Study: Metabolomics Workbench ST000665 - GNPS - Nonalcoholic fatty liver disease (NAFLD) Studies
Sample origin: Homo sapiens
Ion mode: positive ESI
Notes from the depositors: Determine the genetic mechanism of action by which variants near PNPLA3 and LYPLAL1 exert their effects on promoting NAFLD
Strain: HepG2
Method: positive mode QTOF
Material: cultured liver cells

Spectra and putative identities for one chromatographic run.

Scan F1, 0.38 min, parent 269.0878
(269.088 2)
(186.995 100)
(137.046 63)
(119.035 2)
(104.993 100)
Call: [M+H]+ of C10H12N4O5: Inosine, O=c1nc[nH]c2c1ncn2C1OC(CO)C(O)C1O.
Candidates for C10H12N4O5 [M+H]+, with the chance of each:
Inosine, O=c1nc[nH]c2c1ncn2C1OC(CO)C(O)C1O: 91%
something else: 9%
Annotated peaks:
137.046 C5H5N4O+ from *n1cnc2c(=O)nc[nH]c21
269.088 precursor

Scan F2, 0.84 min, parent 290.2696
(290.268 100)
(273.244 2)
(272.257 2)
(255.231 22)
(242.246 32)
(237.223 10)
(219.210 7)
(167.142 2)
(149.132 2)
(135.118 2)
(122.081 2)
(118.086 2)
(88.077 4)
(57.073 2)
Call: Ion formula C16H36NO3+; adduct and structure open.
Annotated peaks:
135.118 C10H15+ loss of C6H21NO3
149.132 C11H17+ loss of C5H19NO3
219.210 C16H27+ loss of H9NO3
237.223 C16H29O+ loss of 2 H2O + NH3
242.246 C15H32NO+ loss of CH4O2
255.231 C16H31O2+ loss of H2O + NH3
272.257 C16H34NO2+ loss of H2O
273.244 C16H33O3+ loss of NH3
290.268 precursor

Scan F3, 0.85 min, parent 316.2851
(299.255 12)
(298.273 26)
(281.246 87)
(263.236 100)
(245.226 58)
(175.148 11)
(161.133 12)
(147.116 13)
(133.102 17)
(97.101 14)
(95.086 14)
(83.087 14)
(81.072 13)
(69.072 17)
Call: Ion formula C18H38NO3+; adduct and structure open.
Annotated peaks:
83.087 C6H11+
95.086 C7H11+
97.101 C7H13+
133.102 C10H13+ loss of C8H25NO3
147.116 C11H15+ loss of C7H23NO3
161.133 C12H17+ loss of C6H21NO3
245.226 C18H29+ loss of H9NO3
263.236 C18H31O+ loss of 2 H2O + NH3
281.246 C18H33O2+ loss of H2O + NH3
298.273 C18H36NO2+ loss of H2O

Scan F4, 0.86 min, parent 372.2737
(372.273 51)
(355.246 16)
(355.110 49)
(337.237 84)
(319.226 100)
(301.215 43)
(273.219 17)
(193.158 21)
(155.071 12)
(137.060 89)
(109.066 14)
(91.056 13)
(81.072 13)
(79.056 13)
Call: Ion formula C20H38NO5+; adduct and structure open.
Annotated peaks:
109.066 C7H9O+
137.060 C8H9O2+
155.071 C8H11O3+
193.158 C13H21O+ loss of C7H17NO4
301.215 C20H29O2+ loss of H9NO3
319.226 C20H31O3+ loss of 2 H2O + NH3
337.237 C20H33O4+ loss of H2O + NH3
355.246 C20H35O5+ loss of NH3
372.273 precursor

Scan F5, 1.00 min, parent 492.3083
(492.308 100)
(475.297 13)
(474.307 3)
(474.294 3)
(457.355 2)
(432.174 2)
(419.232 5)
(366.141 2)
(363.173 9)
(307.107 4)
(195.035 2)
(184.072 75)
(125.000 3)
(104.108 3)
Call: Lipid: LPC 16:2 (C24H46NO7P, [M+H]+). Double-bond position and branching are not determined.
Annotated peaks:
125.000 C2H6O4P+
184.072 C5H15NO4P+
492.308 precursor

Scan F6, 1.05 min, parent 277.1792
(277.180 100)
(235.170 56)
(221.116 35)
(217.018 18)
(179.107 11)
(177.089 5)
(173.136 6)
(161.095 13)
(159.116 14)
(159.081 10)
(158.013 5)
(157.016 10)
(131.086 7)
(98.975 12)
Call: C17H25O3+; most likely C17H24O3 as [M+H]+. No structure assigned.
Annotated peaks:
131.086 C10H11+ loss of C7H14O3
159.081 C11H11O+ loss of C6H14O2
159.116 C12H15+ loss of C5H10O3
179.107 C11H15O2+ loss of C6H10O
235.170 C15H23O2+ loss of C2H2O
277.180 precursor

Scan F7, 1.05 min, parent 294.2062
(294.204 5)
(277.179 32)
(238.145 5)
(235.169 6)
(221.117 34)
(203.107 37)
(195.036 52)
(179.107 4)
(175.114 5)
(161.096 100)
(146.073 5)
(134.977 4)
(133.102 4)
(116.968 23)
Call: Ion formula C17H28NO3+; adduct and structure open.
Annotated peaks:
161.096 C11H13O+ loss of C6H15NO2
221.117 C13H17O3+ loss of C4H11N
235.169 C15H23O2+ loss of C2H5NO
238.145 C13H20NO3+ loss of C4H8
277.179 C17H25O3+ loss of NH3
294.204 precursor

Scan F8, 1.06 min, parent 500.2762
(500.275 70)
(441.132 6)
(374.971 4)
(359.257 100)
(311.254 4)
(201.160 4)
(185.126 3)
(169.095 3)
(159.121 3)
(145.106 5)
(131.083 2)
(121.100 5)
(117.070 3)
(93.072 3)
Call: lysophosphatidylethanolamine; LPE 20:5; C25H42NO7P; [M+H]+. The chain is known only by its carbons and double bonds.
Annotated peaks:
121.100 C9H13+
359.257 C23H35O3+ loss of C2H8NO4P
500.275 precursor

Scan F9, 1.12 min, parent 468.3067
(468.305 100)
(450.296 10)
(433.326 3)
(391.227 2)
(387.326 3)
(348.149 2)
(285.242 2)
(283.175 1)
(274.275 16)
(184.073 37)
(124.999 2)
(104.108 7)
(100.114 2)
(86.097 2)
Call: Level 3: LPC 14:0 | C22H46NO7P | [M+H]+.
Annotated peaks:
86.097 C5H12N+
104.108 C5H14NO+
124.999 C2H6O4P+
184.073 C5H15NO4P+
274.275 C16H36NO2+ loss of C6H11O5P
285.242 C17H33O3+ loss of C5H14NO4P
391.227 C19H36O6P+ loss of C3H11NO
450.296 C22H45NO6P+ loss of H2O
468.305 precursor

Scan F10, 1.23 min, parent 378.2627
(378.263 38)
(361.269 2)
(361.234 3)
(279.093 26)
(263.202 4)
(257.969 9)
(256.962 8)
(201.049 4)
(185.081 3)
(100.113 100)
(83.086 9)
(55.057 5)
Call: C22H36NO4+; most likely C22H35NO4 as [M+H]+. No structure assigned. Likely class: Benzene and substituted derivatives.
Annotated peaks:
83.086 C6H11+
100.113 C6H14N+
378.263 precursor

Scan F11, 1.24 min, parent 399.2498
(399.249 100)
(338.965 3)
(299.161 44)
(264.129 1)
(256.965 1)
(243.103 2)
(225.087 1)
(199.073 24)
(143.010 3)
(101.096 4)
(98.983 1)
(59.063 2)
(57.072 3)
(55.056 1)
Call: C18H39O7P, seen as [M+H]+. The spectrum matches Tri(butoxyethyl)phosphate, CCCCOCCOP(=O)(OCCOCCCC)OCCOCCCC (MSI level 2). Alternative with the same formula: CCCCOC(C)OP(=O)(OC(C)OCCCC)OC(C)OCCCC. Class: Organic acids and derivatives > Organic phosphoric acids and derivatives.
Annotated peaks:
98.983 H4O4P+
101.096 C6H13O+
143.010 C2H8O5P+
199.073 C6H16O5P+
299.161 C12H28O6P+ loss of C6H12O
399.249 precursor

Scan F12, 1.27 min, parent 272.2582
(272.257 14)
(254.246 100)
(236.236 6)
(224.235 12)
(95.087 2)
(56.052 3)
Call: C16H34NO2+; most likely C16H33NO2 as [M+H]+. No structure assigned.
Annotated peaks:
236.236 C16H30N+ loss of 2 H2O
254.246 C16H32NO+ loss of H2O
272.257 precursor

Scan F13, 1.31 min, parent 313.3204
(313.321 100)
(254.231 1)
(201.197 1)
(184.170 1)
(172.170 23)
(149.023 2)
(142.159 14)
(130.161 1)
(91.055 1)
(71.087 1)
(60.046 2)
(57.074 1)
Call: C19H41N2O+; most likely C19H40N2O as [M+H]+. No structure assigned. Likely class: Carboxylic acids and derivatives.
Candidates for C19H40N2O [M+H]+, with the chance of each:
CCCCCCCCNCCC(=O)NCCCCCCCC (in silico): 10%
something else: 90%
Annotated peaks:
91.055 C7H7+
142.159 C9H20N+ loss of C10H21NO
172.170 C10H22NO+ loss of C9H19N
184.170 C11H22NO+ loss of C8H19N
313.321 precursor

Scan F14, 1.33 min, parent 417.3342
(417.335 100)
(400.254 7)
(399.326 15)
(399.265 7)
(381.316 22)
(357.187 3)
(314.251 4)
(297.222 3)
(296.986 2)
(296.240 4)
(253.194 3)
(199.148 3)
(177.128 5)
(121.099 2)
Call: Ion formula C27H45O3+; adduct and structure open. Likely class: Steroids and steroid derivatives.
Candidates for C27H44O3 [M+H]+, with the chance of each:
Calcitriol, C=C1C(=CC=C2CCCC3(C)C2CCC3C(C)CCCC(C)(C)O)CC(O)CC1O: 30%
Secalciferol, C=C1CCC(O)CC1=CC=C1CCCC2(C)C1CCC2C(C)CCC(O)C(C)(C)O: 19%
Tacalcitol, C=C1C(=CC=C2CCCC3(C)C2CCC3C(C)CCC(O)C(C)C)CC(O)CC1O: 9%
something else: 42%
Annotated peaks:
177.128 C12H17O+
199.148 C15H19+
381.316 C27H41O+ loss of 2 H2O
399.326 C27H43O2+ loss of H2O
417.335 precursor

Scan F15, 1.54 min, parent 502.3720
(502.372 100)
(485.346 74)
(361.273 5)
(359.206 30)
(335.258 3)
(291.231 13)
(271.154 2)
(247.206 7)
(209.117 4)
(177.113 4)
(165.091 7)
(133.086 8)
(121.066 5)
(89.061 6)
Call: C27H52NO7+; most likely C27H48O7 as [M+NH4]+. No structure assigned. Likely class: Benzene and substituted derivatives.
Candidates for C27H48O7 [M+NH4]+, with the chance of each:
CCCCCCC(C)(C)c1ccc(OCCOCCOCCOCCOCCOCCO)cc1: 13%
CCCCCCCCCc1ccc(OCCOCCOCCOCCOCCOCCO)cc1: 12%
something else: 75%
Annotated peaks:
121.066 C8H9O+
165.091 C10H13O2+
209.117 C12H17O3+
247.206 C17H27O+
359.206 C18H31O7+ loss of C9H21N
485.346 C27H49O7+ loss of NH3
502.372 precursor

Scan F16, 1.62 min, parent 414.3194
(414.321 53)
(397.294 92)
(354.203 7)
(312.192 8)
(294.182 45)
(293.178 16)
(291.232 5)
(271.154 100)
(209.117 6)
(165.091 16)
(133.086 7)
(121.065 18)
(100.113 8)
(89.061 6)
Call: Ion formula C23H44NO5+; adduct and structure open.
Annotated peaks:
121.065 C8H9O+
165.091 C10H13O2+
209.117 C12H17O3+
271.154 C14H23O5+ loss of C9H21N
397.294 C23H41O5+ loss of NH3
414.321 precursor

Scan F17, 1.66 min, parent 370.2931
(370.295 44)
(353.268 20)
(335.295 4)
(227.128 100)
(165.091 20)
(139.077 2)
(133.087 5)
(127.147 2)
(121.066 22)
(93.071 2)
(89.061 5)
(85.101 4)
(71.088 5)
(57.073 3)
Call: C21H40NO4+; most likely C21H36O4 as [M+NH4]+. No structure assigned.
Candidates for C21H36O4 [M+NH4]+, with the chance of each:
CCCCCCC(C)(C)c1ccc(OCCOCCOCCO)cc1: 43%
2-[2-[2-(4-nonylphenoxy)ethoxy]ethoxy]ethanol, CCCCCCCCCc1ccc(OCCOCCOCCO)cc1: 3%
something else: 54%
Annotated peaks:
121.066 C8H9O+
165.091 C10H13O2+
227.128 C12H19O4+ loss of C9H21N
353.268 C21H37O4+ loss of NH3
370.295 precursor

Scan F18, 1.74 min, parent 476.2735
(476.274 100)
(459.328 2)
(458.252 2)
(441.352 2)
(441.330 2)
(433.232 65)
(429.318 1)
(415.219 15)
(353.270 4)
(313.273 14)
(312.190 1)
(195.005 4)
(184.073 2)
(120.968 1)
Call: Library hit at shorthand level: LPE 16:0 | C21H44NO7P | [M+Na]+. Class: lysophosphatidylethanolamine.
Annotated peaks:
120.968 C2H2O4P+
313.273 C19H37O3+ loss of C2H7NNaO4P
433.232 C19H39NaO7P+ loss of C2H5N
476.274 precursor

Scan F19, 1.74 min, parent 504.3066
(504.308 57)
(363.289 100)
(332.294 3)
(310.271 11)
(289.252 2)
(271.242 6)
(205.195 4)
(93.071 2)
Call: Level 3: LPE 20:3 | C25H46NO7P | [M+H]+.
Annotated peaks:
271.242 C20H31+
363.289 C23H39O3+ loss of C2H8NO4P
504.308 precursor

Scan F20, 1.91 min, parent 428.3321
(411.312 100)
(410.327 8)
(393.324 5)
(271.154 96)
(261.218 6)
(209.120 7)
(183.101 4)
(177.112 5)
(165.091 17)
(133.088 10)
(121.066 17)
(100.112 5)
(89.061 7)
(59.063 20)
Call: C24H46NO5+; most likely C24H42O5 as [M+NH4]+. No structure assigned.
Annotated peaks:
121.066 C8H9O+
165.091 C10H13O2+
183.101 C10H15O3+
271.154 C14H23O5+ loss of C10H23N
410.327 C24H44NO4+ loss of H2O
411.312 C24H43O5+ loss of NH3

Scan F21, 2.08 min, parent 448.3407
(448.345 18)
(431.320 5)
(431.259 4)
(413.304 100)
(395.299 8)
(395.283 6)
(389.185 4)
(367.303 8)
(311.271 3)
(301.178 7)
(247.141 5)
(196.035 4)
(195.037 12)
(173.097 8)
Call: Ion formula C27H46NO4+; adduct and structure open.
Annotated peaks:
173.097 C12H13O+
367.303 C26H39O+ loss of CH7NO3
413.304 C27H41O3+ loss of H2O + NH3
431.320 C27H43O4+ loss of NH3
448.345 precursor

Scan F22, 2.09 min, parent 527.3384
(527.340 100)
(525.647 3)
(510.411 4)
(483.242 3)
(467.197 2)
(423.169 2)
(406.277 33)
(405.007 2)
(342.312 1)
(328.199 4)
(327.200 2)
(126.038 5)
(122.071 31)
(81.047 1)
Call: C30H47N4O2S+; most likely C30H47N4O2S as [M]+. No structure assigned. Likely class: Diazines.
Candidates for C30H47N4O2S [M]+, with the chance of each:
CCCCCC=CCC=CCCCCCCCC(=O)OCCc1sc[n+](Cc2cnc(C)nc2N)c1C (in silico): 13%
CCCCCC=CCC=CCCCCCCCC(=O)Nc1nc(C)ncc1C[n+]1csc(CCO)c1C (in silico): 6%
something else: 81%
Annotated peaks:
122.071 C6H8N3+
126.038 C6H8NS+
527.340 precursor

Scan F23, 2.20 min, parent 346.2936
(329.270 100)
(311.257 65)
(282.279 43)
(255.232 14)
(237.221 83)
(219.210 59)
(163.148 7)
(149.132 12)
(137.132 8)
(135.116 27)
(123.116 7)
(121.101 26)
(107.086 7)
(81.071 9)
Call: Ion formula C19H40NO4+; adduct and structure open. Likely class: Glycerolipids.
Annotated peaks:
81.071 C6H9+
107.086 C8H11+
121.101 C9H13+
123.116 C9H15+
135.116 C10H15+
137.132 C10H17+
149.132 C11H17+ loss of C8H23NO4
163.148 C12H19+ loss of C7H21NO4
219.210 C16H27+ loss of C3H13NO4
237.221 C16H29O+ loss of C3H11NO3
255.232 C16H31O2+ loss of C3H9NO2
282.279 C18H36NO+ loss of CH2O2 + H2O
311.257 C19H35O3+ loss of H2O + NH3
329.270 C19H37O4+ loss of NH3

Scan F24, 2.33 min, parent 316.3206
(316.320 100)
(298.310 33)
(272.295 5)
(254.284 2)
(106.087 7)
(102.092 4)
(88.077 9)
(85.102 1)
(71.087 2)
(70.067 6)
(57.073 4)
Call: Ion formula C19H42NO2+; adduct and structure open.
Annotated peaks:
254.284 C17H36N+ loss of C2H6O2
272.295 C17H38NO+ loss of C2H4O
298.310 C19H40NO+ loss of H2O
316.320 precursor

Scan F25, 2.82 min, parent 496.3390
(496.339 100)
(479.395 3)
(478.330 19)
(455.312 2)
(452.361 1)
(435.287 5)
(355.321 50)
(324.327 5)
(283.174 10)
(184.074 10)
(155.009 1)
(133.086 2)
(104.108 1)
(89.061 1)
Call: Ion formula C24H51NO7P+; adduct and structure open. Likely class: Glycerophospholipids.
Annotated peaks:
184.074 C5H15NO4P+
324.327 C21H42NO+ loss of C3H9O6P
355.321 C22H43O3+ loss of C2H8NO4P
435.287 C22H44O6P+ loss of C2H7NO
455.312 C22H48O7P+ loss of C2H3N
478.330 C24H49NO6P+ loss of H2O
496.339 precursor

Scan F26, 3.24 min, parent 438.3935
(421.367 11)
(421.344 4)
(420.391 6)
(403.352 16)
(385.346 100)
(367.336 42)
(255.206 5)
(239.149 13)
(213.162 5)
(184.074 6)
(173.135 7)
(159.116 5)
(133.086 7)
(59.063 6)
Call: C27H52NO3+; most likely C27H48O3 as [M+NH4]+. No structure assigned. Likely class: Steroids and steroid derivatives.
Candidates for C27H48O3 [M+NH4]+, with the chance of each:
Cholestane-3,5,6-triol, CC(C)CCCC(C)C1CCC2C3CC(O)C4(O)CC(O)CCC4(C)C3CCC12C: 37%
5beta-cholestane-3alpha,7alpha,12alpha-triol, CC(C)CCCC(C)C1CCC2C3C(O)CC4CC(O)CCC4(C)C3CC(O)C12C: 21%
CC(C)CCCC(C)C1CCC2C1(C)CCC1C3(C)CCC(O)CC3C(O)CC21O: 7%
CC(C)CCCC(C)C1CCC2C3C(O)CC4(O)CC(O)CCC4(C)C3CCC12C: 5%
CC(C)CCCC(C)C1CCC2C3C(O)C(O)C4CC(O)CCC4(C)C3CCC12C: 4%
something else: 26%
Annotated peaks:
159.116 C12H15+
213.162 C16H21+
367.336 C27H43+ loss of H9NO3
385.346 C27H45O+ loss of 2 H2O + NH3
421.367 C27H49O3+ loss of NH3

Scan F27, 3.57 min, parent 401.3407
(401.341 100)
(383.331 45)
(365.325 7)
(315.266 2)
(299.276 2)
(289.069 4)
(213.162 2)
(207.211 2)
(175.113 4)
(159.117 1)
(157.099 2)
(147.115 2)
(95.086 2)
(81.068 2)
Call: Ion formula C27H45O2+; adduct and structure open. Likely class: Steroids and steroid derivatives.
Annotated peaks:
95.086 C7H11+
175.113 C12H15O+
213.162 C16H21+ loss of C11H24O2
383.331 C27H43O+ loss of H2O
401.341 precursor

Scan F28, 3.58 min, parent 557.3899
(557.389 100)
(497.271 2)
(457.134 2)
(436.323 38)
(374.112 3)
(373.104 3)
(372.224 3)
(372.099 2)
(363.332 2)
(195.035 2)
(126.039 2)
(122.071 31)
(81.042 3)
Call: C32H53N4O2S+; most likely C32H53N4O2S as [M]+. No structure assigned. Likely class: Diazines.
Candidates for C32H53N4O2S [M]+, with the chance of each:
CCCCCCCCC=CCCCCCCCCCC(=O)OCCc1sc[n+](Cc2cnc(C)nc2N)c1C (in silico): 12%
CCCCCCCCC=CCCCCCCCCCC(=O)Nc1nc(C)ncc1C[n+]1csc(CCO)c1C (in silico): 8%
something else: 80%
Annotated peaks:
122.071 C6H8N3+
195.035 C7H7N4OS+
557.389 precursor

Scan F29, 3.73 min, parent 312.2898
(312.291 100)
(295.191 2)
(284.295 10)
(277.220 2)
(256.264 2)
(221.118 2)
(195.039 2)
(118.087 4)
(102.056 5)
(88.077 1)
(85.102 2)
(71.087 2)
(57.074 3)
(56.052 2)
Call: Ion formula C19H38NO2+; adduct and structure open.
Annotated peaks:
71.087 C5H11+
85.102 C6H13+
88.077 C4H10NO+
102.056 C4H8NO2+
118.087 C5H12NO2+ loss of C14H26
256.264 C16H34NO+ loss of C3H4O
284.295 C18H38NO+ loss of CO
312.291 precursor

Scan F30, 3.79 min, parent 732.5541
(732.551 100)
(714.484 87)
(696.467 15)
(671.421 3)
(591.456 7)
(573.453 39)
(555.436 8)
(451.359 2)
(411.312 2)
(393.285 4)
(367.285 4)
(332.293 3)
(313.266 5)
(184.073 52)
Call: Level 3: PC 32:1 | C40H78NO8P | [M+H]+.
Annotated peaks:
184.073 C5H15NO4P+
367.285 C22H39O4+
555.436 C29H64O7P+ loss of C11H15NO
732.551 precursor

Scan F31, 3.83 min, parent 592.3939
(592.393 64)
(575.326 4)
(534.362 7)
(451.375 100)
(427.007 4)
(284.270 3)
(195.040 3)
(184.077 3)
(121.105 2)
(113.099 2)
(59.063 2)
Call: Lipid: PE 25:1 (C30H58NO8P, [M+H]+).

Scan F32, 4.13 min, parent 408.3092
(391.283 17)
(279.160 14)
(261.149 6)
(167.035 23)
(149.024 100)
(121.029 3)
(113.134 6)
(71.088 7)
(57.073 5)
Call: C24H42NO4+; most likely C24H38O4 as [M+NH4]+. No structure assigned. Likely class: Benzene and substituted derivatives.
Candidates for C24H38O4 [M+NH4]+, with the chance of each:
Bis(2-ethylhexyl) terephthalate, CCCCC(CC)COC(=O)c1ccc(C(=O)OCC(CC)CCCC)cc1: 43%
bis(2-ethylhexyl) benzene-1,3-dicarboxylate, CCCCC(CC)COC(=O)c1cccc(C(=O)OCC(CC)CCCC)c1: 5%
something else: 52%
Annotated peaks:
113.134 C8H17+
149.024 C8H5O3+
167.035 C8H7O4+
279.160 C16H23O4+ loss of C8H19N
391.283 C24H39O4+ loss of NH3

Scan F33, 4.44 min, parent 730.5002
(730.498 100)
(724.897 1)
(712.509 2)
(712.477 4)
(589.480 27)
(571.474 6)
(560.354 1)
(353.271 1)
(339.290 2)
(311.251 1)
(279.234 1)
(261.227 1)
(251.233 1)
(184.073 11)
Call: Ion formula C39H73NO9P+; adduct and structure open. Likely class: Glycerophospholipids.
Annotated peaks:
184.073 C5H15NO4P+
279.234 C18H31O2+
339.290 C21H39O3+
571.474 C37H63O4+ loss of C2H10NO5P
589.480 C37H65O5+ loss of C2H8NO4P
730.498 precursor
